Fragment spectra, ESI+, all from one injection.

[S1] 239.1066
200.018;5%
191.014;4%
173.001;3%
168.007;9%
155.061;7%
145.064;39% (C10H9O+)
133.101;3%
133.066;5% (C9H9O+)
131.049;3%
128.058;4%
121.065;10% (C8H9O+)
117.069;16% (C9H9+)
115.055;5% (C9H7+)
108.052;11%
107.049;100% (C7H7O+)
103.052;4%
95.049;3%
77.038;2%
Best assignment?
Ion formula C16H15O2+; adduct and structure open. (p = 0.99). RT 4.1 min.

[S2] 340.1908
340.191;100% (C21H26NO3+ precursor)
309.148;14% (C20H21O3+)
308.162;4%
291.139;5% (C20H19O2+)
279.138;4% (C19H19O2+)
278.126;4%
277.123;18% (C19H17O2+)
271.023;4%
267.104;9%
265.124;4%
263.107;5% (C18H15O2+)
256.104;8%
255.102;53% (C16H15O3+)
253.086;6% (C16H13O3+)
239.108;7%
225.092;12% (C15H13O2+)
107.049;5% (C7H7O+)
98.096;11% (C6H12N+)
What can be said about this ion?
Ion formula C21H26NO3+; adduct and structure open. (p = 0.99). RT 4.1 min.

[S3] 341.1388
323.129;83% (C20H19O4+)
309.149;20%
305.118;66% (C20H17O3+)
296.138;26%
295.134;100% (C19H19O3+)
291.139;17%
287.108;63%
277.123;79% (C19H17O2+)
259.112;19% (C19H15O+)
255.103;45% (C16H15O3+)
253.086;21% (C16H13O3+)
251.105;16% (C17H15O2+)
249.090;15% (C17H13O2+)
225.091;33% (C15H13O2+)
188.082;36%
147.044;78% (C9H7O2+)
119.049;24% (C8H7O+)
107.050;28% (C7H7O+)
What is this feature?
Ion formula C20H21O5+; adduct and structure open. (p = 1.00). RT 4.1 min.

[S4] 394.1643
394.165;100% (C23H24NO5+ precursor)
377.157;6%
376.156;23% (C23H22NO4+)
361.134;7%
348.159;18% (C22H22NO3+)
348.122;8% (C21H18NO4+)
346.145;6% (C22H20NO3+)
334.145;6% (C21H20NO3+)
333.136;5% (C21H19NO3+•)
332.130;5%
323.114;4%
322.109;17%
320.130;3%
308.093;4% (C18H14NO4+)
286.108;6% (C16H16NO4+)
240.103;8% (C15H14NO2+)
225.078;3% (C14H11NO2+•)
135.043;4%
Identity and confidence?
Likely formula C23H23NO5 ([M+H]+, ion C23H24NO5+). Likely class: Quinolines and derivatives. (p = 0.95). RT 4.3 min.
Ranked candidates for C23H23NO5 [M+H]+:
- 0.22 COc1ccc(C2(O)c3ccc4[nH]c(C)c(OC)c(=O)c4c3C3CCC2O3)cc1
- 0.07 COc1ccccc1C1(O)c2ccc3[nH]c(C)c(OC)c(=O)c3c2C2CCC1O2
- 0.05 COc1cccc(C2(O)c3ccc4[nH]c(C)c(OC)c(=O)c4c3C3CCC2O3)c1
- 0.66 none of these

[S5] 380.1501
380.148;100% (C22H22NO5+ precursor)
363.146;10% (C22H21NO4+•)
362.138;26% (C22H20NO4+)
344.128;14% (C22H18NO3+)
335.148;9%
335.110;12%
334.145;48% (C21H20NO3+)
334.108;52% (C20H16NO4+)
332.128;14% (C21H18NO3+)
330.115;6%
318.112;7% (C20H16NO3+)
254.078;7%
227.091;13%
226.086;45% (C14H12NO2+)
213.077;8% (C10H13O5+)
198.091;9% (C13H12NO+)
135.044;18% (C8H7O2+)
121.065;11% (C8H9O+)
What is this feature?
Likely formula C22H21NO5 ([M+H]+, ion C22H22NO5+). (p = 0.82). RT 4.4 min.

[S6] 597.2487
595.343;8%
470.264;6%
300.129;16%
299.128;40% (C18H19O4+)
282.118;11%
281.118;68% (C18H17O3+)
264.111;10%
263.107;48% (C18H15O2+)
253.123;7% (C17H17O2+)
245.097;8% (C18H13O+)
235.111;6% (C17H15O+)
159.081;8% (C11H11O+)
149.060;9% (C9H9O2+)
145.063;16%
134.069;6%
133.064;100% (C9H9O+)
108.053;7%
107.050;60% (C7H7O+)
What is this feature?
Ion formula C36H37O8+; adduct and structure open. Likely class: Furanoid lignans. (p = 1.00). RT 4.5 min.

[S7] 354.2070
354.207;100% (C22H28NO3+ precursor)
323.165;17% (C21H23O3+)
322.181;5% (C21H24NO2+)
308.141;4%
305.154;9% (C21H21O2+)
292.144;7%
291.138;23% (C20H19O2+)
281.118;8% (C18H17O3+)
277.124;4%
274.135;4%
270.119;9%
269.117;49% (C17H17O3+)
267.103;9% (C17H15O3+)
253.124;4%
250.101;4%
239.106;14% (C16H15O2+)
211.111;4% (C15H15O+)
98.098;11%
What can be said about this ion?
Ion formula C22H28NO3+; adduct and structure open. (p = 1.00). RT 4.7 min.

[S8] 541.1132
539.290;3%
416.083;11%
415.081;34% (C24H15O7+)
391.113;5%
390.107;25%
389.102;100% (C23H17O6+)
388.090;12%
387.087;75% (C23H15O6+)
369.072;3%
311.054;4% (C17H11O6+)
296.065;4%
295.060;18% (C17H11O5+)
283.060;13% (C16H11O5+)
282.054;17%
232.066;2%
231.065;27% (C13H11O4+)
153.018;62% (C7H5O4+)
119.084;2%
Best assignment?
Formula C30H20O10, ion [M+H]+. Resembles Volkensiflavone (O=C1c2c(O)cc(O)cc2OC(c2ccc(O)cc2)C1c1c(O)cc(O)c2c(=O)cc(-c3ccc(O)cc3)oc12) but not peak for peak; possibly an isomer. RT 5.1 min.

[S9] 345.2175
345.219;24% (C20H29N2O3+ precursor)
286.201;22%
285.197;100% (C18H25N2O+)
284.201;41% (C19H26NO+)
219.076;16% (C11H11N2O3+)
216.066;7% (C12H10NO3+)
206.067;12%
201.067;9% (C11H9N2O2+)
187.087;9% (C11H11N2O+)
185.075;9%
184.076;18% (C12H10NO+)
173.071;7% (C10H9N2O+)
172.040;8% (C10H6NO2+)
170.061;11% (C11H8NO+)
161.070;17% (C9H9N2O+)
160.064;9%
147.055;26% (C8H7N2O+)
146.060;32% (C9H8NO+)
Which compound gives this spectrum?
Likely formula C20H28N2O3 ([M+H]+, ion C20H29N2O3+). (p = 0.85). RT 5.4 min.

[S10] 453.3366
407.331;44% (C29H43O+)
219.175;45% (C15H23O+)
215.179;48% (C16H23+)
201.163;100% (C15H21+)
191.179;25% (C14H23+)
189.162;62%
187.147;51% (C14H19+)
175.150;34%
173.131;35%
163.148;24% (C12H19+)
161.132;42% (C12H17+)
159.116;58% (C12H15+)
147.118;27%
145.100;40% (C11H13+)
133.101;38% (C10H13+)
121.101;30% (C9H13+)
119.086;55% (C9H11+)
107.086;33% (C8H11+)
Identity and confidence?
Ion formula C30H45O3+; adduct and structure open. Likely class: Prenol lipids. (p = 1.00). RT 5.6 min.

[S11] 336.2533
305.231;11%
304.228;72% (C19H30NO2+)
289.208;2%
274.180;2%
219.126;2%
206.119;3%
205.107;2%
204.104;3%
194.110;2%
193.105;14%
192.102;100% (C11H14NO2+)
190.086;3%
179.091;13%
178.086;93% (C10H12NO2+)
177.078;28% (C10H11NO2+•)
176.069;5%
164.072;7%
163.064;21% (C9H9NO2+•)
Identity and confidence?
Likely formula C20H33NO3 ([M+H]+, ion C20H34NO3+). (p = 0.98). RT 5.9 min.
Ranked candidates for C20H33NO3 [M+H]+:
- 0.19 CCCCCCCCC1CCC(OC)c2[nH]c(C)c(OC)c(=O)c21
- 0.09 CCCCCCCCC1CCCc2c1c(=O)c(OC)c(C)n2OC
- 0.72 none of these

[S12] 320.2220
320.221;100% (C19H30NO3+ precursor)
273.188;8%
227.181;11% (C17H23+)
213.162;7%
207.087;12%
206.084;8%
193.072;15%
192.065;7% (C10H10NO3+)
187.149;7% (C14H19+)
185.135;8%
171.117;10% (C13H15+)
164.071;6% (C9H10NO2+)
159.117;13% (C12H15+)
157.103;13%
145.102;16% (C11H13+)
131.085;16% (C10H11+)
119.085;16% (C9H11+)
105.070;17% (C8H9+)
What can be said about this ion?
Ion formula C19H30NO3+; adduct and structure open. (p = 0.99). RT 5.9 min.
Ranked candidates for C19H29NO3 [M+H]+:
- 0.30 CC12CCC(O)CC1=CC(O)C1C2CCC2(C)C(N)C(=O)CC12
- 0.26 CC12CCC(O)C=C1CC(O)C1C2CCC2(C)C(N)C(=O)CC12
- 0.05 CC12CCC(O)CC1=CCC1C2CCC2(C)C(NO)C(=O)CC12
- 0.39 none of these

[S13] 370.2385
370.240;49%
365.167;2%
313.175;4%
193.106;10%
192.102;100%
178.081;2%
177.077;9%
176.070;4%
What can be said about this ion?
Not annotated. RT 6.0 min.

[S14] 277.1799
175.111;4% (C12H15O+)
174.103;4%
151.076;4% (C9H11O2+)
149.098;3%
147.116;3%
138.066;9%
137.095;2%
137.060;100% (C8H9O2+)
131.085;3%
125.059;4%
119.085;3%
111.044;3%
109.065;17% (C7H9O+)
107.086;3%
93.069;3%
91.054;3%
81.069;14% (C6H9+)
79.054;3%
What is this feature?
Ion formula C17H25O3+; adduct and structure open. (p = 1.00). RT 6.0 min.

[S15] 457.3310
457.331;40% (C29H45O4+ precursor)
439.323;19% (C29H43O3+)
203.180;37% (C15H23+)
201.164;35% (C15H21+)
191.143;24% (C13H19O+)
189.164;30% (C14H21+)
187.148;42% (C14H19+)
177.164;100% (C13H21+)
175.147;20% (C13H19+)
173.134;17%
163.149;17% (C12H19+)
161.132;23% (C12H17+)
159.117;17% (C12H15+)
149.133;20% (C11H17+)
147.117;25% (C11H15+)
135.116;26% (C10H15+)
121.101;33% (C9H13+)
109.101;26% (C8H13+)
What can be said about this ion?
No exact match. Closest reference: Betulonic acid, C=C(C)C1CCC2(C(=O)O)CCC3(C)C(CCC4C5(C)CCC(=O)C(C)(C)C5CCC43C)C12 ([M+H]+ 455.3520), shifted by +1.9793 (+O -CH2). Likely C29H44O4, observed as [M+H]+. The link is tentative. RT 6.3 min.

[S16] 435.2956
317.193;11%
261.134;6% (C12H21O6+)
255.160;4%
217.106;8%
173.081;20% (C8H13O4+)
163.133;27% (C8H19O3+)
159.118;3%
157.085;15% (C8H13O3+)
156.074;12%
155.070;100% (C8H11O3+)
147.116;4%
145.122;10% (C8H17O2+)
127.075;9% (C7H11O2+)
113.061;5% (C6H9O2+)
111.044;14% (C6H7O2+)
107.072;8%
101.097;10% (C6H13O+)
89.059;23% (C4H9O2+)
What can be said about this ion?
C22H42O8, [M+H]+: Bis[2-(2-butoxyethoxy)ethyl] hexandioate or an isomer (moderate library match). CCCCOCCOCCOC(=O)CCCCC(=O)OCCOCCOCCCC. RT 6.6 min.

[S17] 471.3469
471.347;100% (C30H47O4+ precursor)
426.343;7%
425.343;19% (C29H45O2+)
271.207;7% (C19H27O+)
235.170;12% (C15H23O2+)
217.158;10% (C15H21O+)
205.159;10% (C14H21O+)
201.163;12% (C15H21+)
189.165;28% (C14H21+)
187.149;10% (C14H19+)
177.164;9% (C13H21+)
175.148;14% (C13H19+)
161.133;9% (C12H17+)
145.102;9% (C11H13+)
135.116;8% (C10H15+)
121.102;8%
119.085;8% (C9H11+)
107.086;8% (C8H11+)
What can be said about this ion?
Ion formula C30H47O4+; adduct and structure open. Likely class: Prenol lipids. (p = 1.00). RT 6.6 min.

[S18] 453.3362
437.302;45%
409.344;47%
409.310;94% (C28H41O2+)
217.159;86% (C15H21O+)
205.158;56% (C14H21O+)
203.179;100% (C15H23+)
201.163;60% (C15H21+)
191.143;50% (C13H19O+)
189.163;78% (C14H21+)
177.165;35% (C13H21+)
175.149;59% (C13H19+)
173.133;32% (C13H17+)
161.132;33% (C12H17+)
147.117;39% (C11H15+)
135.116;34% (C10H15+)
133.102;35% (C10H13+)
121.101;51% (C9H13+)
109.101;33% (C8H13+)
Which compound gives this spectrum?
Ion formula C30H45O3+; adduct and structure open. (p = 0.97). RT 6.7 min.
Ranked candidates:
- 0.07 C=C(C)C1CCC2(C(=O)O)CCC3(C)C(CCC4C5(C)CCC(=O)C(C)(C)C5C(O)CC43C)C12 as [M+H-H2O]+
- 0.05 CC1(C)CCC2(C(=O)O)CCC3(C)C(=CCC4C5(C)C=CC(=O)C(C)(C)C5CCC43C)C2C1 as [M+H]+
- 0.04 Dillenic acid B, CC1(C(=O)O)CCC2(C)CCC3(C)C(=CCC4C5(C)CC(=O)C(O)C(C)(C)C5CCC43C)C2C1 as [M+H-H2O]+
- 0.84 none of these

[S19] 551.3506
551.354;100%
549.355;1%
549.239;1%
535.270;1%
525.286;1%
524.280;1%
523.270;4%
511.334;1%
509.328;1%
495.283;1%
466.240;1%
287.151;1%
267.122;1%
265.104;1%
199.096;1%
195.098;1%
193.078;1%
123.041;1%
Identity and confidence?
Unassigned. RT 7.0 min.

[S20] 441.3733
229.193;58%
215.181;62%
203.180;74% (C15H23+)
189.163;55% (C14H21+)
177.164;60% (C13H21+)
175.150;55%
163.148;100% (C12H19+)
161.133;69% (C12H17+)
159.117;54% (C12H15+)
149.132;65% (C11H17+)
147.117;65% (C11H15+)
135.117;68% (C10H15+)
133.101;85% (C10H13+)
121.101;50% (C9H13+)
119.086;54% (C9H11+)
109.100;59% (C8H13+)
107.086;58% (C8H11+)
95.086;61% (C7H11+)
Best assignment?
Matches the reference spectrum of Soyaspongenol C. Formula C30H48O2, ion [M+H]+, structure CC1(C)C=CC2(C)CCC3(C)C(=CCC4C5(C)CCC(O)C(C)(CO)C5CCC43C)C2C1. RT 7.3 min.

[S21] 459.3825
442.376;17%
441.374;47% (C30H49O2+)
423.363;19% (C30H47O+)
220.180;14%
219.174;100% (C15H23O+)
215.180;17% (C16H23+)
207.175;33% (C14H23O+)
203.182;11%
201.165;19% (C15H21+)
189.164;22% (C14H21+)
175.148;13% (C13H19+)
163.148;18% (C12H19+)
161.133;17% (C12H17+)
149.131;17%
135.116;17%
121.101;10% (C9H13+)
119.083;12%
107.085;14% (C8H11+)
Identity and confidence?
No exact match. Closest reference: 5beta-Cholestane-3alpha,7alpha,26-triol, CC(CO)CCCC(C)C1CCC2C3C(O)CC4CC(O)CCC4(C)C3CCC12C ([M+H-H2O]+ 403.3571), shifted by +56.0262 (+C3H4O). That gives C30H51O3+. The link is tentative. RT 7.3 min.

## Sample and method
Organism: Ceratotherium simum simum
Instrument: maXis
Preparation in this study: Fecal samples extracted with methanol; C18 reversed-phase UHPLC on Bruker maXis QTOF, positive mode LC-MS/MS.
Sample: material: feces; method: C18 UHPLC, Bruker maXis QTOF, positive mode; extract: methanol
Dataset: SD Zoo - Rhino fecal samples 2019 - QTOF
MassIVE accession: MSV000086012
